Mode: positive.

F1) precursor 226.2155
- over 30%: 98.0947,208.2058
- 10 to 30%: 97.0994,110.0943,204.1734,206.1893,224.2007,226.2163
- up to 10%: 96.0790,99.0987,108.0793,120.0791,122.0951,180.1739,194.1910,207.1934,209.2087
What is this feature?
Ion formula C14H28NO+; adduct and structure open. It comes off at 6.4 min.

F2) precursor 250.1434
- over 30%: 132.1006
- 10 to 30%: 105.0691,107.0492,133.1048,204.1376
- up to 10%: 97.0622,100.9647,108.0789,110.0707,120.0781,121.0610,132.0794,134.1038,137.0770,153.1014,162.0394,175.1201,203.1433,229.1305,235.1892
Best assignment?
Ion formula C14H20NO3+; adduct and structure open. It comes off at 6.5 min.

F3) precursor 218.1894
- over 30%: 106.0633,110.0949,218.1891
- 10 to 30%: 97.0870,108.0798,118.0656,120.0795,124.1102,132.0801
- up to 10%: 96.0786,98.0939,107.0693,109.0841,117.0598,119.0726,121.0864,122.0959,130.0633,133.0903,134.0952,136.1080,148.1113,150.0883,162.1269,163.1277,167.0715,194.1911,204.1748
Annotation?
Ion formula C15H24N+; adduct and structure open. Another ion of the same compound would help confirm this. It comes off at 7.0 min.

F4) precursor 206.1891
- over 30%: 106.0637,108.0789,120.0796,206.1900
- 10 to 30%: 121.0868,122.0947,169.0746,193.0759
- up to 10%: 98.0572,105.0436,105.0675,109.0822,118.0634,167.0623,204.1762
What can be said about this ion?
Ion formula C14H24N+; adduct and structure open. It comes off at 7.1 min.

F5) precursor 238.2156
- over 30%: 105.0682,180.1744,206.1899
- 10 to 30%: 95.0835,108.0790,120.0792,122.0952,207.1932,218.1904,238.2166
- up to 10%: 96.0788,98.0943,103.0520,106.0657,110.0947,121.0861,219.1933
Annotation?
Ion formula C15H28NO+; adduct and structure open. It comes off at 7.1 min.

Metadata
Species: Xenorhabdus
Instrument: impact
Preparation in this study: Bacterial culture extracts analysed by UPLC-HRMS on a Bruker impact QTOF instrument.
Title: Xenorhabdus Photorhabdus GoetheUni
